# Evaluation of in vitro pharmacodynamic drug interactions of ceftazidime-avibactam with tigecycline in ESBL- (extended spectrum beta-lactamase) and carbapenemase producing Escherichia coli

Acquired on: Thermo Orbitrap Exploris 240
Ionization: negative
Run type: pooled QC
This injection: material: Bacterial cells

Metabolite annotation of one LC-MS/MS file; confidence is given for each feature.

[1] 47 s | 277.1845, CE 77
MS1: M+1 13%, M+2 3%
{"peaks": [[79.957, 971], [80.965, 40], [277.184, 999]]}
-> Ion C14H29O3S-, likely [M-H]- of C14H30O3S; structure open. Class: Organic sulfonic acids and derivatives. Estimated probability 0.98.
Fragment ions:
80.965 HO3S-
277.184 C14H29O3S- precursor
Ranked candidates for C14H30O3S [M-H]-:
tetradecane-1-sulfonic acid, CCCCCCCCCCCCCCS(=O)(=O)O: 46%
tetradecane-6-sulfonic acid, CCCCCCCCC(CCCCC)S(=O)(=O)O: 3%
tetradecane-5-sulfonic acid, CCCCCCCCCC(CCCC)S(=O)(=O)O: 3%
something else: 48%

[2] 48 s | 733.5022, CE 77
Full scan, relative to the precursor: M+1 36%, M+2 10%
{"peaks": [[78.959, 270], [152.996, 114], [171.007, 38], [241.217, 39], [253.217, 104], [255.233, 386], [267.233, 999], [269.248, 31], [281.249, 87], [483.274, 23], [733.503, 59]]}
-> Head-group and chain ions give phosphatidylglycerol (or its isomer BMP): PG 16:0_17:1, C39H75O10P, [M-H]-. Chain lengths come from the fragments; sn-positions and double-bond positions are open.
Fragment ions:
78.959 O3P-
152.996 C3H6O5P-
253.217 C16H29O2-
255.233 C16H31O2-
267.233 C17H31O2-
281.249 C18H33O2-
733.503 C39H74O10P- precursor

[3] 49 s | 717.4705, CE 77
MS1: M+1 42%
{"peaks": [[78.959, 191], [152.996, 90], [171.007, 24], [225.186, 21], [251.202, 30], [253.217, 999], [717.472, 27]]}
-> PG 16:1_16:1, C38H71O10P, [M-H]-; phosphatidylglycerol (or its isomer BMP) by its class-specific fragments.
Fragment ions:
78.959 O3P-
152.996 C3H6O5P-
253.217 C16H29O2-
717.472 C38H70O10P- precursor

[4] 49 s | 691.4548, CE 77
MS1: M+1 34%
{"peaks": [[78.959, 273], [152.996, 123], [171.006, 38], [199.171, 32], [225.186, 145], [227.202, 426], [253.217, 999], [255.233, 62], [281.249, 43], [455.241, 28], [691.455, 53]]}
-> Head-group and chain ions give phosphatidylglycerol (or its isomer BMP): PG 14:0_16:1, C36H69O10P, [M-H]-. Chain lengths come from the fragments; sn-positions and double-bond positions are open.
Fragment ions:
78.959 O3P-
152.996 C3H6O5P-
225.186 C14H25O2-
227.202 C14H27O2-
253.217 C16H29O2-
255.233 C16H31O2-
281.249 C18H33O2-
691.455 C36H68O10P- precursor

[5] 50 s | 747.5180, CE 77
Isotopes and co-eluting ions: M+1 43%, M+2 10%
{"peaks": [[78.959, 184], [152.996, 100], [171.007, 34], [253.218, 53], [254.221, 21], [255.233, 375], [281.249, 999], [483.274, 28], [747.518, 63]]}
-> Lipid: PG 16:0_18:1 (C40H77O10P, [M-H]-).
Fragment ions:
78.959 O3P-
152.996 C3H6O5P-
253.218 C16H29O2-
255.233 C16H31O2-
281.249 C18H33O2-
747.518 C40H76O10P- precursor

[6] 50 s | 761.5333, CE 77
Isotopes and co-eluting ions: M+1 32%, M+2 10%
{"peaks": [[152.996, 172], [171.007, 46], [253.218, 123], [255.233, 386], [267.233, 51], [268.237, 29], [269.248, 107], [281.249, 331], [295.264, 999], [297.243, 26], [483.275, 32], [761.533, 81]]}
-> [M-H]- of PG 16:0_19:1, C41H79O10P (rule-based lipid annotation). Double-bond positions are not determined.
Fragment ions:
152.996 C3H6O5P-
171.007 C3H8O6P-
253.218 C16H29O2-
255.233 C16H31O2-
267.233 C17H31O2-
269.248 C17H33O2-
281.249 C18H33O2-
295.264 C19H35O2-
761.533 C41H78O10P- precursor

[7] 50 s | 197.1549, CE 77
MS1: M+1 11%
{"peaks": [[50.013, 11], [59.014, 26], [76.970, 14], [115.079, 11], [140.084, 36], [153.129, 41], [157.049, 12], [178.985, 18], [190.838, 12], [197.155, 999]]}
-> Ion C12H21O2-, likely [M-H]- of C12H22O2; structure open. Estimated probability 0.96.
Fragment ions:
59.014 C2H3O2-
153.129 C10H17O- (loss of C2H4O)
197.155 C12H21O2- precursor

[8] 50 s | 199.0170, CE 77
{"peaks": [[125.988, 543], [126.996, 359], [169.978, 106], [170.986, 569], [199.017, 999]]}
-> Ion C9H8ClO3-, likely [M-H]- of C9H9ClO3; structure open. Class: Benzene and substituted derivatives. Estimated probability 0.98.
Fragment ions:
125.988 C6H3ClO-•
126.996 C6H4ClO- (loss of C3H4O2)
169.978 C7H3ClO3-•
170.986 C7H4ClO3- (loss of C2H4)
199.017 C9H8ClO3- precursor

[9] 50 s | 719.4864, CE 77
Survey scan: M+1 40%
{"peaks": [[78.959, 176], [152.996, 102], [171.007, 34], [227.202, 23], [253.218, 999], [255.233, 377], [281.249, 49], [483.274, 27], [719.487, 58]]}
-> Head-group and chain ions give phosphatidylglycerol (or its isomer BMP): PG 16:0_16:1, C38H73O10P, [M-H]-.
Fragment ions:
78.959 O3P-
152.996 C3H6O5P-
253.218 C16H29O2-
255.233 C16H31O2-
281.249 C18H33O2-
719.487 C38H72O10P- precursor

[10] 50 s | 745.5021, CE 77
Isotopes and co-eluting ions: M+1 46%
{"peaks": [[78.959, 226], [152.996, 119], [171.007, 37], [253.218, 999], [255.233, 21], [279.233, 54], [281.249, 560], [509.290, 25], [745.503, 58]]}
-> [M-H]- of PG 16:1_18:1, C40H75O10P (rule-based lipid annotation).
Fragment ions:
78.959 O3P-
152.996 C3H6O5P-
253.218 C16H29O2-
279.233 C18H31O2-
281.249 C18H33O2-
745.503 C40H74O10P- precursor

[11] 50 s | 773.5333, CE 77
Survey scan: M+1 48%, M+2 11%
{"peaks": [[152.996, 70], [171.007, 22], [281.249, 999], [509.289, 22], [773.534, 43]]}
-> Head-group and chain ions give phosphatidylglycerol (or its isomer BMP): PG 18:1_18:1, C42H79O10P, [M-H]-. Chain lengths come from the fragments; sn-positions and double-bond positions are open.
Fragment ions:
152.996 C3H6O5P-
281.249 C18H33O2-
773.534 C42H78O10P- precursor

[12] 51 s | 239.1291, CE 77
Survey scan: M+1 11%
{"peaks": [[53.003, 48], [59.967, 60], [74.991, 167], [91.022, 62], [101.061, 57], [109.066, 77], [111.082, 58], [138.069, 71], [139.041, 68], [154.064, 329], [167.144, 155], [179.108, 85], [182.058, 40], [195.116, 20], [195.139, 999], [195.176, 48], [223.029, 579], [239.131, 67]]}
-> Ion C13H19O4-, likely [M-H]- of C13H20O4; structure open. Estimated probability 0.99.
Fragment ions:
53.003 C3HO-
101.061 C5H9O2-
109.066 C7H9O-
111.082 C7H11O-
139.041 C7H7O3-
154.064 C8H10O3-•
167.144 C11H19O- (loss of C2O3)
179.108 C11H15O2- (loss of C2H4O2)
195.139 C12H19O2- (loss of CO2)
239.131 C13H19O4- precursor
Ranked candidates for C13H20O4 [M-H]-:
CC(C)CC(=O)C1=C(O)C(CC(C)C)OC1=O: 20%
something else: 80%

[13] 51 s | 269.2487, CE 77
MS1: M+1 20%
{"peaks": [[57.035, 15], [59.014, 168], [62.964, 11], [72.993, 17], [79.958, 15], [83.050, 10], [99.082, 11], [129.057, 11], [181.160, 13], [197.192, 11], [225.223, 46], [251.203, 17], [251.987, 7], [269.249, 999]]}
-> Composition C17H33O2-; not identified further. Class: Fatty Acyls. May be an in-source fragment. Estimated probability 1.00.
Fragment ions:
57.035 C3H5O-
59.014 C2H3O2-
83.050 C5H7O-
99.082 C6H11O-
181.160 C12H21O- (loss of C5H12O)
197.192 C13H25O- (loss of C4H8O)
225.223 C15H29O- (loss of C2H4O)
269.249 C17H33O2- precursor

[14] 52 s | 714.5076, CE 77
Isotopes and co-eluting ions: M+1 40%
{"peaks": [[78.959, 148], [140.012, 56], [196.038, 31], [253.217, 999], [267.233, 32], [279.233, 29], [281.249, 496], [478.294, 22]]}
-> Fragments are those of a phosphatidylethanolamine. Mass fits PE 16:1_18:1, C39H74NO8P, as [M-H]-.
Fragment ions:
78.959 O3P-
140.012 C2H7NO4P-
253.217 C16H29O2-
281.249 C18H33O2-

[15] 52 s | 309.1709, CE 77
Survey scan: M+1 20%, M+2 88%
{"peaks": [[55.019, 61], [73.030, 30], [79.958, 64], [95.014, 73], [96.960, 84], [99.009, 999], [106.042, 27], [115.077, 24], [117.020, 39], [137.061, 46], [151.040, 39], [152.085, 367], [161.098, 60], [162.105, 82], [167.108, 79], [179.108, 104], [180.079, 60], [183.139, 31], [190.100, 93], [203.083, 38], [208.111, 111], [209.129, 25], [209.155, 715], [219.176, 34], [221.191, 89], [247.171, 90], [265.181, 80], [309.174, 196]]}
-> Composition C17H25O5-; not identified further. Estimated probability 1.00.
Fragment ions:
55.019 C3H3O-
95.014 C5H3O2-
99.009 C4H3O3-
137.061 C8H9O2-
152.085 C9H12O2-•
161.098 C11H13O-
167.108 C10H15O2-
179.108 C11H15O2-
208.111 C12H16O3-•
209.155 C13H21O2-
221.191 C15H25O- (loss of C2O4)
247.171 C16H23O2- (loss of CH2O3)
265.181 C16H25O3- (loss of CO2)
309.174 C17H25O5- precursor

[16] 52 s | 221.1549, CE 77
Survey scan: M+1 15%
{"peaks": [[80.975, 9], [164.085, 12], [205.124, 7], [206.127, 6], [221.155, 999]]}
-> Ion C14H21O2-, likely [M-H]- of C14H22O2; structure open. Class: Benzene and substituted derivatives. Estimated probability 1.00.
Fragment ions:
164.085 C10H12O2-•
205.124 C13H17O2- (loss of CH4)
221.155 C14H21O2- precursor
Ranked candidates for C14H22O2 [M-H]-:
2,5-Di-tert-butylhydroquinone, CC(C)(C)c1cc(O)c(C(C)(C)C)cc1O: 27%
2,6-Di-tert-butylhydroquinone, CC(C)(C)c1cc(O)cc(C(C)(C)C)c1O: 27%
3,5-ditert-butylbenzene-1,2-diol, CC(C)(C)c1cc(O)c(O)c(C(C)(C)C)c1: 6%
something else: 40%

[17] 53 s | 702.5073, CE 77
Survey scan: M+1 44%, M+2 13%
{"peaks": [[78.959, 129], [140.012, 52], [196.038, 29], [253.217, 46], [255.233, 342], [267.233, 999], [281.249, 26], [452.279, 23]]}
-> Level 3: PE 16:0_17:1 | C38H74NO8P | [M-H]-.
Fragment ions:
78.959 O3P-
140.012 C2H7NO4P-
253.217 C16H29O2-
255.233 C16H31O2-
267.233 C17H31O2-

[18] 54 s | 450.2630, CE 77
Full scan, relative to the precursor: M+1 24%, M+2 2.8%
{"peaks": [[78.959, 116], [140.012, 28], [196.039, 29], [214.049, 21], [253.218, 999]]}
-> lysophosphatidylethanolamine; LPE 16:1; C21H42NO7P; [M-H]-. The chain is known only by its carbons and double bonds.
Fragment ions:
78.959 O3P-
253.218 C16H29O2-

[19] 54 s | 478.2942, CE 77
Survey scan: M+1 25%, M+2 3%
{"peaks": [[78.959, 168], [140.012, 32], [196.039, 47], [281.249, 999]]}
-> lysophosphatidylethanolamine; LPE 18:1; C23H46NO7P; [M-H]-.
Fragment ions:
78.959 O3P-
196.039 C5H11NO5P-
281.249 C18H33O2-

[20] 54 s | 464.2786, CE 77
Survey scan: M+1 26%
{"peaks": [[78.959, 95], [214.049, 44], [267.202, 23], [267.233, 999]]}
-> Fragments are those of a lysophosphatidylethanolamine. Mass fits LPE 17:1, C22H44NO7P, as [M-H]-.
Fragment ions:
78.959 O3P-
214.049 C5H13NO6P-
267.233 C17H31O2-

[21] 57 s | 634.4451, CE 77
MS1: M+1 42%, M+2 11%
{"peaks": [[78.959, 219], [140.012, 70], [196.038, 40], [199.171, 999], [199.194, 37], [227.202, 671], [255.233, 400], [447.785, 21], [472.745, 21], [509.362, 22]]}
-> Lipid: PE 28:0 (C33H66NO8P, [M-H]-). Only the total of carbons and double bonds is known.
Fragment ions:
78.959 O3P-
140.012 C2H7NO4P-
196.038 C5H11NO5P-
199.171 C12H23O2-
227.202 C14H27O2-
255.233 C16H31O2-

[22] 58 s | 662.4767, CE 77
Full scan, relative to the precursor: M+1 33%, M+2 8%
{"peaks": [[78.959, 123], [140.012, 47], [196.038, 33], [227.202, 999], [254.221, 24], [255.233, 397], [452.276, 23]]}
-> phosphatidylethanolamine; PE 14:0_16:0; C35H70NO8P; [M-H]-. The spectrum gives chain length, not branching or attachment site.
Fragment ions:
78.959 O3P-
140.012 C2H7NO4P-
227.202 C14H27O2-
255.233 C16H31O2-
